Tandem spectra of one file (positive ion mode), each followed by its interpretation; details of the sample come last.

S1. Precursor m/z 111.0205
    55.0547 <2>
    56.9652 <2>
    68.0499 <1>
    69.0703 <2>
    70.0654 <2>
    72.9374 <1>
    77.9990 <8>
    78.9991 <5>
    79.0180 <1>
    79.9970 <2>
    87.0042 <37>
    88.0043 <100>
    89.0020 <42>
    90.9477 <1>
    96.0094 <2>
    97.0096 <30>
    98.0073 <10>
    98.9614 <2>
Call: Unassigned. Eluted at 2.9 min.

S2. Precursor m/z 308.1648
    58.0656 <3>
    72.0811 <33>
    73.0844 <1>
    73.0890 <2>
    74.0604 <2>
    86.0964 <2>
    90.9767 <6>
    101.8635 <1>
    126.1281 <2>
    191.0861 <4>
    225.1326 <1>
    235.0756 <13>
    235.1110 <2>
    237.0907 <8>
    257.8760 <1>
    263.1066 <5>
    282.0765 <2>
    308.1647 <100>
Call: Ion formula C20H22NO2+; adduct and structure open. Eluted at 2.8 min.
Assigned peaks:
- 308.1647 = precursor
- 263.1066 = C18H15O2+ (C2H7N lost)
- 237.0907 = C16H13O2+ (C4H9N lost)
- 235.0756 = C16H11O2+ (C4H11N lost)
- 191.0861 = C15H11+
- 126.1281 = C8H16N+
- 86.0964 = C5H12N+
- 74.0604 = C3H8NO+
- 72.0811 = C4H10N+
- 58.0656 = C3H8N+

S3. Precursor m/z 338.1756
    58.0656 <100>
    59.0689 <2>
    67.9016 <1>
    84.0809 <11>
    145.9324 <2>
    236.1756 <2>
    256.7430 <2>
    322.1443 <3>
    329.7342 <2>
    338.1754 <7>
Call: Ion formula C21H24NO3+; adduct and structure open. Eluted at 2.9 min.
Assigned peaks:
- 338.1754 = precursor
- 84.0809 = C5H10N+
- 58.0656 = C3H8N+

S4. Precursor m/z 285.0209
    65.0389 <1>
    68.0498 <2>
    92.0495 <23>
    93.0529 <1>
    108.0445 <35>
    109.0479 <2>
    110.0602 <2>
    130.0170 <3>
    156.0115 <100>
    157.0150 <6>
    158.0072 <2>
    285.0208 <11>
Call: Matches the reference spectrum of Sulfachloropyridazine. Formula C10H9ClN4O2S, ion [M+H]+, structure Nc1ccc(S(=O)(=O)Nc2ccc(Cl)nn2)cc1. Could also be Sulfaclozine (Nc1ccc(S(=O)(=O)Nc2cncc(Cl)n2)cc1). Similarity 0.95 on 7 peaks. Eluted at 2.8 min.
Assigned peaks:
- 285.0208 = precursor
- 156.0115 = C6H6NO2S+
- 130.0170 = C4H5ClN3+
- 110.0602 = C6H8NO+
- 108.0445 = C6H6NO+
- 92.0495 = C6H6N+
- 68.0498 = C4H6N+
- 65.0389 = C5H5+

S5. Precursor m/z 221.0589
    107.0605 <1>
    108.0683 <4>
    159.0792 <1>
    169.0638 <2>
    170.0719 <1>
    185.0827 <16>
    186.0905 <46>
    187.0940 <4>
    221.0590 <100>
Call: C10H10ClN4+; most likely C10H9ClN4 as [M+H]+. No structure assigned. Eluted at 2.8 min.
Assigned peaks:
- 221.0590 = precursor
- 186.0905 = C10H10N4+•
- 185.0827 = C10H9N4+ (HCl lost)
Chance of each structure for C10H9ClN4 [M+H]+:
- 4-N-(6-chloropyridazin-3-yl)benzene-1,4-diamine, Nc1ccc(Nc2ccc(Cl)nn2)cc1 0.15
- 4-N-(5-chloropyrimidin-2-yl)benzene-1,4-diamine, Nc1ccc(Nc2ncc(Cl)cn2)cc1 0.04
- Nc1ccc(Nc2nccc(Cl)n2)cc1 (in silico) 0.03
- not listed 0.78

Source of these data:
Mass spectrometer: Q Exactive
Study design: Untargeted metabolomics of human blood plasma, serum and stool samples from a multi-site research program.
Run type: standard
Study: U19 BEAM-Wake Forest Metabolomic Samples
